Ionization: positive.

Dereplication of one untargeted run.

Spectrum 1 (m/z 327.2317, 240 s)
minor, 5-25%: [82.0527, 83.0494 [C5H7O+], 83.0859 [C6H11+], 89.0598, 93.0700 [C7H9+], 95.0858 [C7H11+], 105.0700 [C8H9+], 107.0858 [C8H11+], 119.0860 [C9H11+], 121.1013 [C9H13+], 133.1011 [C10H13+], 135.1169 [C10H15+], 142.0618, 156.0124, 157.1007 [C12H13+], 158.0076, 161.1328 [C12H17+], 171.1172 [C13H15+], 199.1491 [C15H19+], 254.2009, 277.0532, 309.2207 [C22H29O+]]
major, 25-60%: [81.0701 [C6H9+], 145.1016 [C11H13+], 159.1171 [C12H15+], 202.0842]
dominant, >60%: [253.1952 [C19H25+], 327.2330 [precursor]]
Best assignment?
The ion is C22H31O2+. (p = 1.00)

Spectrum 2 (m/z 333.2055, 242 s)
trace, <5%: [79.0546 [C6H7+]]
minor, 5-25%: [67.0544 [C5H7+], 81.0701 [C6H9+], 93.0700 [C7H9+], 95.0854 [C7H11+], 105.0698 [C8H9+], 107.0856 [C8H11+], 109.0645 [C7H9O+], 109.1013 [C8H13+], 119.0854 [C9H11+], 121.1014 [C9H13+], 131.0856 [C10H11+], 133.1014 [C10H13+], 145.1016 [C11H13+], 147.1172 [C11H15+], 149.0597 [C9H9O2+], 151.1113 [C10H15O+], 157.1009 [C12H13+], 159.1175 [C12H15+], 180.1022, 251.1793 [C19H23+], 269.1896 [C19H25O+], 271.1698 [C18H23O2+], 315.2306, 316.2005]
major, 25-60%: [297.1846 [C20H25O2+]]
dominant, >60%: [315.1960 [C20H27O3+], 333.2061 [precursor]]
Identity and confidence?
The ion is C20H29O4+. (p = 1.00)

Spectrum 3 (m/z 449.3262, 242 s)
minor, 5-25%: [69.0703 [C5H9+], 109.1014 [C8H13+], 121.1013 [C9H13+], 125.0961 [C8H13O+], 131.0858 [C10H11+], 133.1011 [C10H13+], 135.1171 [C10H15+], 136.0619, 145.1017 [C11H13+], 147.1169 [C11H15+], 149.1326 [C11H17+], 157.1016 [C12H13+], 171.1169 [C13H15+], 173.1328 [C13H17+], 187.1487 [C14H19+], 255.2108 [C19H27+], 269.1894, 287.2019 [C19H27O2+], 431.3172 [C27H43O4+]]
major, 25-60%: [81.0701 [C6H9+], 95.0857 [C7H11+], 99.0807 [C6H11O+], 107.0856 [C8H11+], 159.1170 [C12H15+], 253.1950, 395.2940 [C27H39O2+], 413.3059 [C27H41O3+]]
dominant, >60%: [271.2053 [C19H27O+]]
Identity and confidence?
C27H45O5+; most likely C27H44O5 as [M+H]+. No structure assigned. Likely class: Steroids and steroid derivatives. (p = 0.71)

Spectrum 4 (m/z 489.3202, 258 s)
trace, <5%: [69.0702 [C5H9+], 93.0699 [C7H9+], 135.1165 [C10H15+], 149.1325 [C11H17+], 161.1328 [C12H17+], 171.1168 [C13H15+], 180.1025, 187.1483 [C14H19+], 447.3454]
minor, 5-25%: [81.0700 [C6H9+], 95.0855 [C7H11+], 105.0705 [C8H9+], 107.0857 [C8H11+], 109.1013 [C8H13+], 119.0855 [C9H11+], 121.1014 [C9H13+], 131.0857 [C10H11+], 133.1014 [C10H13+], 145.1016 [C11H13+], 147.1170 [C11H15+], 159.1172 [C12H15+], 173.1326 [C13H17+], 175.1483 [C13H19+], 185.1324 [C14H17+], 193.1585 [C13H21O+], 355.2641 [C24H35O2+], 357.2781 [C24H37O2+]]
dominant, >60%: [489.3194 [precursor]]
Which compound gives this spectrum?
The ion is C29H45O6+. (p = 0.96).
Chance of each structure for C29H44O6 [M+H]+: CC1(C)CCC2(C(=O)O)CCC3=C(CCC4C3(C)CCC3C4(C)CC(O)C(O)C3(C)C(=O)O)C2C1 (0.21); something else (0.79)

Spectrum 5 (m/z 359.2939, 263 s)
minor, 5-25%: [67.0546 [C5H7+], 69.0703 [C5H9+], 81.0701 [C6H9+], 93.0700 [C7H9+], 105.0702 [C8H9+], 107.0857 [C8H11+], 109.1014 [C8H13+], 119.0859 [C9H11+], 121.1012 [C9H13+], 133.1012 [C10H13+], 135.1169 [C10H15+], 145.1014 [C11H13+], 147.1167 [C11H15+], 157.1019 [C12H13+], 161.1332 [C12H17+], 171.1167 [C13H15+], 227.1800 [C17H23+], 241.1950 [C18H25+], 255.2111 [C19H27+], 323.2729 [C24H35+], 341.2467, 342.2881, 359.2947 [precursor]]
major, 25-60%: [95.0856 [C7H11+], 159.1172 [C12H15+], 213.1637 [C16H21+]]
dominant, >60%: [85.0649 [C5H9O+], 341.2840 [C24H37O+]]
Best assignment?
The ion is C24H39O2+. Likely class: Steroids and steroid derivatives. (p = 1.00)

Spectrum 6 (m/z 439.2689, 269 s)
minor, 5-25%: [81.0701 [C6H9+], 93.0699 [C7H9+], 105.0703 [C8H9+], 107.0857 [C8H11+], 119.0854 [C9H11+], 121.1012 [C9H13+], 131.0856 [C10H11+], 133.1010 [C10H13+], 135.1168 [C10H15+], 139.0753 [C8H11O2+], 145.1011 [C11H13+], 147.1166 [C11H15+], 159.1171 [C12H15+], 173.1329 [C13H17+], 185.1327 [C14H17+], 187.1481 [C14H19+], 199.1490 [C15H19+], 201.1639 [C15H21+], 293.2273 [C22H29+], 321.2208 [C23H29O+], 329.2479 [C22H33O2+], 340.2358, 375.2518 [C23H35O4+], 403.2481 [C24H35O5+], 421.2599 [C24H37O6+]]
major, 25-60%: [95.0857 [C7H11+], 357.2426 [C23H33O3+]]
dominant, >60%: [339.2323 [C23H31O2+]]
Best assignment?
The ion is C24H39O7+. (p = 0.93)

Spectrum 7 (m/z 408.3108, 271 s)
trace, <5%: [91.0543 [C7H7+], 101.0597 [C5H9O2+], 185.1328 [C14H17+], 199.1483 [C15H19+], 227.1798, 241.1951]
minor, 5-25%: [69.0702 [C5H9+], 81.0701 [C6H9+], 93.0700 [C7H9+], 95.0856 [C7H11+], 105.0699 [C8H9+], 107.0855 [C8H11+], 119.0853 [C9H11+], 121.1012 [C9H13+], 126.0219, 133.1014 [C10H13+], 145.1017 [C11H13+], 147.1169 [C11H15+], 157.1015 [C12H13+], 159.1170 [C12H15+], 161.1322 [C12H17+], 173.1321 [C13H17+], 195.1207, 213.1641 [C16H21+], 337.2514 [C24H33O+], 356.2674]
major, 25-60%: [373.2743 [C24H37O3+]]
dominant, >60%: [355.2637 [C24H35O2+]]
Annotation?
The ion is C24H42NO4+. Likely class: Steroids and steroid derivatives. (p = 1.00).
Chance of each structure for C24H38O4 [M+NH4]+: Apocholic acid, CC(CCC(=O)O)C1CCC2=C3CCC4CC(O)CCC4(C)C3CC(O)C21C (0.37); 7alpha-hydroxy-3-oxo-5beta-cholan-24-oate, CC(CCC(=O)O)C1CCC2C3C(O)CC4CC(=O)CCC4(C)C3CCC12C (0.07); something else (0.56)

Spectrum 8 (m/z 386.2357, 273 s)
major, 25-60%: [67.0546 [C5H7+], 79.0544 [C6H7+], 87.0264 [C4H7S+], 91.0542 [C7H7+], 105.0698 [C8H9+], 119.0856 [C9H11+], 135.0805 [C9H11O+], 135.1169 [C10H15+], 145.1012 [C11H13+], 147.1168 [C11H15+], 149.0963 [C10H13O+], 157.1012 [C12H13+], 159.1168 [C12H15+], 163.1118 [C11H15O+], 169.0683 [C9H13OS+], 171.1170 [C13H15+], 175.1119 [C12H15O+], 351.1988 [C20H31O3S+], 386.2358 [precursor]]
dominant, >60%: [81.0700 [C6H9+], 93.0699 [C7H9+], 95.0856 [C7H11+], 107.0856 [C8H11+], 121.1013 [C9H13+], 131.0856 [C10H11+], 133.1012 [C10H13+], 333.1878 [C20H29O2S+], 369.2090 [C20H33O4S+]]
Best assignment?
The ion is C20H36NO4S+. (p = 0.92)

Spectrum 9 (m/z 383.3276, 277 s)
trace, <5%: [69.0702 [C5H9+], 93.0701 [C7H9+], 105.0696 [C8H9+], 107.0857 [C8H11+], 133.1011 [C10H13+], 148.1203]
minor, 5-25%: [67.0550 [C5H7+], 70.0655 [C4H8N+], 81.0699 [C6H9+], 95.0856 [C7H11+], 109.1013 [C8H13+], 119.0856 [C9H11+], 121.1003 [C9H13+], 123.1163 [C9H15+], 147.1161 [C11H15+], 349.2933, 366.3200, 383.3299 [precursor]]
major, 25-60%: [72.0811 [C4H10N+], 348.2903 [C22H38NO2+]]
dominant, >60%: [365.3168 [C22H41N2O2+]]
Best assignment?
C22H43N2O3+; most likely C22H42N2O3 as [M+H]+. No structure assigned. (p = 0.97)

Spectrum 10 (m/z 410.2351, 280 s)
major, 25-60%: [67.0546 [C5H7+], 79.0545 [C6H7+], 95.0856 [C7H11+], 97.0107 [C5H5S+], 99.0265 [C5H7S+], 107.0857 [C8H11+], 109.1013 [C8H13+], 121.1012 [C9H13+], 129.0701 [C10H9+], 133.1012 [C10H13+], 143.0856 [C11H11+], 145.1007 [C11H13+], 147.1172 [C11H15+], 157.1010 [C12H13+], 159.1167 [C12H15+], 169.1014 [C13H13+], 171.1167 [C13H15+], 173.1323 [C13H17+], 356.2690, 393.2093 [C22H33O4S+], 410.2331 [precursor]]
dominant, >60%: [81.0702 [C6H9+], 91.0543 [C7H7+], 93.0701 [C7H9+], 105.0699 [C8H9+], 117.0700 [C9H9+], 119.0856 [C9H11+], 131.0855 [C10H11+]]
What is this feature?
Precursor ion composition C22H36NO4S+; no structure assigned.

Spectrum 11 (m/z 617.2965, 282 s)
minor, 5-25%: [70.0654 [C4H8N+], 93.0697 [C7H9+], 148.0754 [C9H10NO+], 194.0815 [C10H12NO3+], 237.1025 [C15H13N2O+], 251.1186 [C16H15N2O+], 266.1381, 283.1445 [C17H19N2O2+], 312.1452, 335.1602 [C17H23N2O5+], 424.2252, 431.2175, 436.2203, 599.2840 [C34H39N4O6+]]
major, 25-60%: [120.0808 [C8H10N+], 146.0600 [C9H8NO+], 162.1129 [C7H16NO3+], 164.0709 [C9H10NO2+], 166.0861 [C9H12NO2+], 180.1022 [C10H14NO2+], 271.1441 [C16H19N2O2+], 285.1603 [C17H21N2O2+], 289.1546 [C16H21N2O3+], 299.1382 [C17H19N2O3+], 347.1615 [C18H23N2O5+]]
dominant, >60%: [265.1335 [C17H17N2O+], 311.1391 [C18H19N2O3+], 430.2135 [C26H28N3O3+]]
What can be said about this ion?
C34H41N4O7+; most likely C34H40N4O7 as [M+H]+. No structure assigned. (p = 0.97).
Chance of each structure for C34H40N4O7 [M+H]+: C=CC1=C(C)C(Cc2[nH]c(C3c4[nH]c(Cc5[nH]c(C=O)c(C)c5CC)c(C)c4C(O)C3C(=O)O)c(CCC(=O)O)c2C)NC1=O (in silico) (0.11); something else (0.89)

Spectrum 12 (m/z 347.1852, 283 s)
major, 25-60%: [71.0496 [C4H7O+], 81.0701 [C6H9+], 93.0699 [C7H9+], 107.0857 [C8H11+], 119.0858 [C9H11+], 121.1012 [C9H13+], 133.1011 [C10H13+], 135.0805 [C9H11O+], 137.0961 [C9H13O+], 159.1169 [C12H15+], 161.0966 [C11H13O+], 169.0862 [C9H13O3+], 175.1111 [C12H15O+], 183.1173 [C14H15+], 187.1120 [C13H15O+], 199.1120 [C14H15O+], 201.1273 [C14H17O+], 223.1492 [C17H19+], 241.1592 [C17H21O+], 255.1746 [C18H23O+], 265.1605, 301.1795 [C19H25O3+], 311.1640 [C20H23O3+], 329.1745 [C20H25O4+]]
dominant, >60%: [95.0856 [C7H11+], 123.0806 [C8H11O+], 171.1172 [C13H15+], 283.1695 [C19H23O2+]]
Which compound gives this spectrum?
The ion is C20H27O5+. (p = 1.00)

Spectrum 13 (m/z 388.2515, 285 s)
minor, 5-25%: [61.0111 [C2H5S+], 67.0546 [C5H7+], 91.0543 [C7H7+], 93.0699 [C7H9+], 107.0856 [C8H11+], 119.0856 [C9H11+], 131.0856 [C10H11+], 135.1168 [C10H15+], 147.1168 [C11H15+], 149.0963 [C10H13O+], 159.1169 [C12H15+], 173.1325 [C13H17+], 239.1797 [C18H23+], 257.1900 [C18H25O+], 293.2119 [C18H29O3+], 307.1729 [C18H27O2S+], 311.2005, 335.2036 [C20H31O2S+], 388.2515 [precursor]]
major, 25-60%: [81.0701 [C6H9+], 95.0855 [C7H11+], 109.1013 [C8H13+], 121.1012 [C9H13+], 133.1013 [C10H13+], 145.1012 [C11H13+], 353.2147 [C20H33O3S+]]
dominant, >60%: [275.2003 [C18H27O2+], 371.2253 [C20H35O4S+]]
Which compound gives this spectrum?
Best ion formula, uncertain: C20H38NO4S+. (p = 0.79)

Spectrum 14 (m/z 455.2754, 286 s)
trace, <5%: [119.0855 [C9H11+], 135.1167 [C10H15+], 149.1325 [C11H17+]]
minor, 5-25%: [81.0700 [C6H9+], 95.0857 [C7H11+], 107.0857 [C8H11+], 109.1010 [C8H13+], 121.1012 [C9H13+], 124.0394 [C6H6NO2+], 133.1012 [C10H13+], 147.1166 [C11H15+], 159.1166 [C12H15+], 175.1487 [C13H19+], 187.1479 [C14H19+], 205.0609 [C10H9N2O3+], 254.0644, 437.2635 [C23H37N2O6+]]
major, 25-60%: [123.0553 [C6H7N2O+], 253.0820 [C11H13N2O5+], 256.0808 [C11H14NO6+]]
dominant, >60%: [255.0976 [C11H15N2O5+]]
Annotation?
Best ion formula, uncertain: C23H39N2O7+. (p = 0.78)

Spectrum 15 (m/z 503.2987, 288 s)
minor, 5-25%: [93.0697 [C7H9+], 105.0700 [C8H9+], 123.1162 [C9H15+], 131.0852 [C10H11+], 185.0596 [C12H9O2+], 187.1478 [C14H19+], 273.1496 [C17H21O3+], 427.2838 [C27H39O4+]]
major, 25-60%: [81.0701 [C6H9+], 95.0856 [C7H11+], 109.1014 [C8H13+], 119.0854 [C9H11+], 121.0654 [C8H9O+], 121.1007 [C9H13+], 135.1168 [C10H15+], 145.1005 [C11H13+], 147.1166 [C11H15+], 161.1326 [C12H17+], 171.1167 [C13H15+], 173.1330 [C13H17+], 175.1114 [C12H15O+], 175.1486 [C13H19+], 185.1324 [C14H17+], 189.1271 [C13H17O+], 353.3230]
dominant, >60%: [107.0856 [C8H11+], 133.1012 [C10H13+], 159.1167 [C12H15+]]
What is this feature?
The ion is C29H43O7+. (p = 0.99)

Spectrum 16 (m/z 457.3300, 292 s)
minor, 5-25%: [81.0700 [C6H9+], 93.0702 [C7H9+], 95.0855 [C7H11+], 105.0699 [C8H9+], 107.0856 [C8H11+], 109.1011 [C8H13+], 119.0854 [C9H11+], 121.1013 [C9H13+], 123.0552, 131.0856 [C10H11+], 133.1011 [C10H13+], 135.1166 [C10H15+], 145.1013 [C11H13+], 147.1166 [C11H15+], 159.1162 [C12H15+], 161.1326 [C12H17+], 171.1164 [C13H15+], 173.1325 [C13H17+], 175.1480 [C13H19+], 185.1324 [C14H17+], 187.1486 [C14H19+], 189.1639 [C14H21+], 199.1484 [C15H19+], 201.1629, 213.1649 [C16H21+], 447.3465]
major, 25-60%: [457.3332 [precursor]]
dominant, >60%: [149.0961 [C10H13O+]]
Identity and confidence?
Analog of Methyl glycyrrhetinate (COC(=O)C1(C)CCC2(C)CCC3(C)C(=CC(=O)C4C5(C)CCC(O)C(C)(C)C5CCC43C)C2C1); mass difference -28.0313, -C2H4. Ion C29H45O4+, neutral C29H44O4. Treat the relationship as a lead only.

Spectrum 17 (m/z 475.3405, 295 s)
minor, 5-25%: [131.0851 [C10H11+], 149.0966, 163.1482 [C12H19+], 185.1326 [C14H17+], 191.1424 [C13H19O+], 393.3157 [C28H41O+], 421.3104 [C29H41O2+]]
major, 25-60%: [81.0701 [C6H9+], 95.0857 [C7H11+], 107.0855 [C8H11+], 109.1011 [C8H13+], 119.0854 [C9H11+], 121.1012 [C9H13+], 133.1013 [C10H13+], 145.1012 [C11H13+], 147.1168 [C11H15+], 149.1325 [C11H17+], 159.1172 [C12H15+], 161.1328 [C12H17+], 189.1641 [C14H21+], 199.1482 [C15H19+], 201.1638 [C15H21+], 233.1536, 247.1694 [C16H23O2+]]
dominant, >60%: [173.1325 [C13H17+], 175.1482 [C13H19+], 187.1483 [C14H19+], 475.3401 [precursor]]
Best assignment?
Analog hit: ilexgeninA | CC1CCC2(C(=O)O)CCC3(C)C(=CCC4C5(C)CCC(O)C(C)(C(=O)O)C5CCC43C)C2C1(C)O | [M+H]+ | delta -27.9949 | -CO. Formula C29H46O5, [M+H]+. Treat the relationship as a lead only.

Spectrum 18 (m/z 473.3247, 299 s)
minor, 5-25%: [81.0701 [C6H9+], 93.0703 [C7H9+], 105.0698 [C8H9+], 109.1014 [C8H13+], 121.1013 [C9H13+], 135.1169 [C10H15+], 149.0965 [C10H13O+], 157.1012 [C12H13+], 187.1483 [C14H19+], 189.1640 [C14H21+], 201.1642 [C15H21+], 203.1433 [C14H19O+], 409.3075, 427.3186, 455.3171 [C29H43O4+]]
major, 25-60%: [95.0857 [C7H11+], 107.0857 [C8H11+], 119.0858 [C9H11+], 133.1012 [C10H13+], 145.1013 [C11H13+], 147.1168 [C11H15+], 159.1171 [C12H15+], 161.1329 [C12H17+], 173.1327 [C13H17+], 175.1483 [C13H19+], 185.1329 [C14H17+], 199.1485 [C15H19+]]
dominant, >60%: [473.3256 [precursor]]
What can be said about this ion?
C29H45O5+; most likely C29H44O5 as [M+H]+. No structure assigned. (p = 0.91)

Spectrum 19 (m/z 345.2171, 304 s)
trace, <5%: [162.0548 [C9H8NO2+], 172.0397 [C10H6NO2+], 216.0658 [C12H10NO3+]]
minor, 5-25%: [146.0602 [C9H8NO+], 147.0553 [C8H7N2O+], 161.0705 [C9H9N2O+], 180.1021 [C10H14NO2+], 205.0610 [C10H9N2O3+], 206.0687 [C10H10N2O3+•], 207.0761 [C10H11N2O3+], 219.0767 [C11H11N2O3+], 284.2003 [C19H26NO+], 286.1997]
dominant, >60%: [285.1958 [C18H25N2O+], 345.2175 [precursor]]
What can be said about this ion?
C20H29N2O3+; most likely C20H28N2O3 as [M+H]+. No structure assigned. (p = 0.86)

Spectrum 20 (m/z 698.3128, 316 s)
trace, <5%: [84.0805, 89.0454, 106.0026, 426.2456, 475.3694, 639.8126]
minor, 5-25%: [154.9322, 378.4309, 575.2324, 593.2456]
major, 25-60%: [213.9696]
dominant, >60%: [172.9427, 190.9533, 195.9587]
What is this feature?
Unassigned.

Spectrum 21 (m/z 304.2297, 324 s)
minor, 5-25%: [57.0704 [C4H9+], 69.0701 [C5H9+], 71.0860 [C5H11+], 81.0701 [C6H9+], 83.0858 [C6H11+], 90.9767, 93.0699 [C7H9+], 95.0855 [C7H11+], 97.0649 [C6H9O+], 97.1012 [C7H13+], 107.0856 [C8H11+], 109.1012 [C8H13+], 111.0805 [C7H11O+], 111.1170 [C8H15+], 121.1017 [C9H13+], 123.1170 [C9H15+], 125.0963 [C8H13O+], 139.1121 [C9H15O+], 149.1329 [C11H17+], 153.1274 [C10H17O+], 199.1514 [C12H23S+], 227.2009 [C14H27O2+]]
major, 25-60%: [61.0111 [C2H5S+], 135.1171 [C10H15+], 180.1021, 191.1796 [C14H23+], 209.1902 [C14H25O+]]
dominant, >60%: [287.2036 [C16H31O2S+]]
What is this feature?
The ion is C16H34NO2S+. (p = 0.92)

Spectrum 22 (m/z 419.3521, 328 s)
trace, <5%: [67.0547 [C5H7+], 73.0604, 121.0656 [C8H9O+], 149.1329 [C11H17+]]
minor, 5-25%: [90.9765, 93.0699 [C7H9+], 95.0856 [C7H11+], 105.0699 [C8H9+], 107.0860 [C8H11+], 109.1014 [C8H13+], 127.1119 [C8H15O+], 135.1172 [C10H15+], 145.1013 [C11H13+], 147.1169 [C11H15+], 159.1170 [C12H15+], 161.1323 [C12H17+], 201.1640 [C15H21+], 255.2117, 257.2257 [C19H29+], 273.2212 [C19H29O+], 402.3448]
major, 25-60%: [81.0701 [C6H9+], 99.0806 [C6H11O+]]
dominant, >60%: [401.3424 [C27H45O2+]]
Identity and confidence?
C27H47O3+; most likely C27H46O3 as [M+H]+. No structure assigned. Likely class: Steroids and steroid derivatives. (p = 0.78)
